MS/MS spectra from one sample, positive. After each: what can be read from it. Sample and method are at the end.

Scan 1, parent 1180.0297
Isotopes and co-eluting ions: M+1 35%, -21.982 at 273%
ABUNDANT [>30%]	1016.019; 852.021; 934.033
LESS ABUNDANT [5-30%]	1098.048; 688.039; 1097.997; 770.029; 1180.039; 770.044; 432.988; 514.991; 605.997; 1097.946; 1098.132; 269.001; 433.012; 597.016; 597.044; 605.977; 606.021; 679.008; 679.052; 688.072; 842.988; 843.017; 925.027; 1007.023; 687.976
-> Not annotated. Observed at 5.2 min.

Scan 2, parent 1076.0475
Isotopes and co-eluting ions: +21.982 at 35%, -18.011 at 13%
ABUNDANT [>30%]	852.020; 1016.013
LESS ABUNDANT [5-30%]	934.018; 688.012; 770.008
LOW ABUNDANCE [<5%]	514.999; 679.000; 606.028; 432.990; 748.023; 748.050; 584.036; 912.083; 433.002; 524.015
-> No annotation. Observed at 5.2 min.

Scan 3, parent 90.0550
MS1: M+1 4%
ABUNDANT [>30%]	44.050 [C2H6N+]
LOW ABUNDANCE [<5%]	44.998
-> Ion formula C3H8NO2+; adduct and structure open. Likely class: Carboxylic acids and derivatives. May be an in-source fragment. Observed at 5.6 min.

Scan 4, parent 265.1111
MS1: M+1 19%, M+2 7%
ABUNDANT [>30%]	122.072 [C6H8N3+]
LESS ABUNDANT [5-30%]	144.046; 81.044 [C4H5N2+]
LOW ABUNDANCE [<5%]	42.033
-> Ion formula C12H17N4OS+; adduct and structure open. Observed at 5.0 min.

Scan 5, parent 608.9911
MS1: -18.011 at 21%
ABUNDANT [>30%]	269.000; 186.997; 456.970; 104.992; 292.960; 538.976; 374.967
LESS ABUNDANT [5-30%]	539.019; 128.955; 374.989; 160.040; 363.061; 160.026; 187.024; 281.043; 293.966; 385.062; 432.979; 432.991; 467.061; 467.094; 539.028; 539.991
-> Unassigned. Observed at 5.1 min.

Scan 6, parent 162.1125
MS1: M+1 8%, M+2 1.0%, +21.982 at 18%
ABUNDANT [>30%]	85.029 [C4H5O2+]; 60.081 [C3H10N+]; 43.018 [C2H3O+]; 103.040; 102.088; 57.032 [C3H5O+]
LESS ABUNDANT [5-30%]	59.073; 58.064 [C3H8N+]; 162.110 [C7H16NO3+ (precursor)]; 44.049 [C2H6N+]
LOW ABUNDANCE [<5%]	45.057; 41.037
-> Ion formula C7H16NO3+; adduct and structure open. Observed at 5.7 min.

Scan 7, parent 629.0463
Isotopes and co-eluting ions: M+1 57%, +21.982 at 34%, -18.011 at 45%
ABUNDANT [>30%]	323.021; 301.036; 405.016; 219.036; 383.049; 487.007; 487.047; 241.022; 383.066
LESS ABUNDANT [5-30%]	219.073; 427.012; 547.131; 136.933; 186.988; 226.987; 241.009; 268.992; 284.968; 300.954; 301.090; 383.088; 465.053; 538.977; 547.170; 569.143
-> Not annotated. Observed at 5.3 min.

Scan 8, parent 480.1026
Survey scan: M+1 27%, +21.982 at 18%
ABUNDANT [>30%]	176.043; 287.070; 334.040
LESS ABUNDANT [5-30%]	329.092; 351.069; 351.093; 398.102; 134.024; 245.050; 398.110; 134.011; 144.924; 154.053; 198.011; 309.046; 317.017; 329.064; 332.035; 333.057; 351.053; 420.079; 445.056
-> Not annotated. Observed at 5.7 min.

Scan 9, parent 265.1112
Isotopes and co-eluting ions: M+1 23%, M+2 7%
ABUNDANT [>30%]	122.071 [C6H8N3+]
LESS ABUNDANT [5-30%]	144.049; 81.043
LOW ABUNDANCE [<5%]	42.033; 80.047
-> Ion formula C12H17N4OS+; adduct and structure open. Observed at 5.0 min.

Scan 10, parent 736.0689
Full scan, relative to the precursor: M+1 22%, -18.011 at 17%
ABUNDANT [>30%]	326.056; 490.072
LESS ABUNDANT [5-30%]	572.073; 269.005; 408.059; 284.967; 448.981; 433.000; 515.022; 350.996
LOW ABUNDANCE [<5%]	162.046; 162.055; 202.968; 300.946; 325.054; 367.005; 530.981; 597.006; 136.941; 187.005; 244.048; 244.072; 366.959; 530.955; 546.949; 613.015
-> Unassigned. Observed at 5.0 min.

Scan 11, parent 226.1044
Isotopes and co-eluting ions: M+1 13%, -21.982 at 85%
ABUNDANT [>30%]	85.025 [C2H6NaO2+]; 58.064 [C3H8N+]; 84.082 [C5H10N+]; 104.996; 107.069; 144.103
LESS ABUNDANT [5-30%]	59.068; 60.082 [C3H10N+]; 100.104; 122.092; 125.016
-> Ion formula C9H17NNaO4+; adduct and structure open. This ion alone may not settle the call. Observed at 5.0 min.

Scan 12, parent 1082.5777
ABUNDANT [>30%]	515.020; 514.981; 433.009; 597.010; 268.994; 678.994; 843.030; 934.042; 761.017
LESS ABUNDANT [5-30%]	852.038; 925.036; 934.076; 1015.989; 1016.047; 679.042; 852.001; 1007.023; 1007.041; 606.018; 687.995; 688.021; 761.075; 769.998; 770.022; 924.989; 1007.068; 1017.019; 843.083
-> Unassigned. Observed at 5.2 min.

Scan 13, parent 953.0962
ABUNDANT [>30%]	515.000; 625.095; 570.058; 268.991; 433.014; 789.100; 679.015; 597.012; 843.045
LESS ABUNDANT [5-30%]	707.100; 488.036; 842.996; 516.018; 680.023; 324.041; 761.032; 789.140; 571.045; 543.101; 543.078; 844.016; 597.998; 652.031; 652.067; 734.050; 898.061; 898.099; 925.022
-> Unknown. Observed at 5.1 min.

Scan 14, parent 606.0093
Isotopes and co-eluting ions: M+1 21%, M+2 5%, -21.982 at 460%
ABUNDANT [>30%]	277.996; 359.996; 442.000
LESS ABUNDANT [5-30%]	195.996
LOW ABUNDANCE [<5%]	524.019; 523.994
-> No annotation. Observed at 5.2 min.

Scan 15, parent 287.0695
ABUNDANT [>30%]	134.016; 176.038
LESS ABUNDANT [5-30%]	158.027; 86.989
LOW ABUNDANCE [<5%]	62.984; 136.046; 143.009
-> Unassigned. Observed at 5.6 min.

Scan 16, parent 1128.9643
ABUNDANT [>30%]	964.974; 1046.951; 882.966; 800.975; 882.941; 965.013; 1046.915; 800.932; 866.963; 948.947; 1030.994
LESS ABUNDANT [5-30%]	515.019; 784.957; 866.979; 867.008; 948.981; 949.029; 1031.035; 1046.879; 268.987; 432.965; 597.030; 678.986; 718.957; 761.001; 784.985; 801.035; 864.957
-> No confident match or formula. Observed at 5.4 min.

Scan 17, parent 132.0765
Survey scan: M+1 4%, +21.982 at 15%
ABUNDANT [>30%]	44.049 [C2H6N+]
LESS ABUNDANT [5-30%]	43.030; 90.053; 68.049
LOW ABUNDANCE [<5%]	86.057; 87.054
-> Ion formula C4H10N3O2+; adduct and structure open. Observed at 5.6 min.

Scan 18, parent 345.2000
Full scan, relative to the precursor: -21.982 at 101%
ABUNDANT [>30%]	125.022; 184.095 [C7H15NNaO3+]
LESS ABUNDANT [5-30%]	104.988; 192.022
LOW ABUNDANCE [<5%]	128.947; 149.988; 191.999; 214.119
-> Ion formula C14H30N2NaO6+; adduct and structure open. This ion alone may not settle the call. Observed at 5.7 min.

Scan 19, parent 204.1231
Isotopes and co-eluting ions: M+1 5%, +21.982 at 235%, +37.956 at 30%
ABUNDANT [>30%]	85.027 [C4H5O2+]
LESS ABUNDANT [5-30%]	60.081 [C3H10N+]; 57.035 [C3H5O+]
LOW ABUNDANCE [<5%]	144.096; 43.018
-> Ion formula C9H18NO4+; adduct and structure open. Observed at 5.0 min.

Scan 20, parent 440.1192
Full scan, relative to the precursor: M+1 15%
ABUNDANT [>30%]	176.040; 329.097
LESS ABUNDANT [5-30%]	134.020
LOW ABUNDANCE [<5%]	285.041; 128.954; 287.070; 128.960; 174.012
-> No confident match or formula. Observed at 5.6 min.

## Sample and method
Source: Homo sapiens
Mass spectrometer: ABI Sciex 6600 TripleTOF
Sample: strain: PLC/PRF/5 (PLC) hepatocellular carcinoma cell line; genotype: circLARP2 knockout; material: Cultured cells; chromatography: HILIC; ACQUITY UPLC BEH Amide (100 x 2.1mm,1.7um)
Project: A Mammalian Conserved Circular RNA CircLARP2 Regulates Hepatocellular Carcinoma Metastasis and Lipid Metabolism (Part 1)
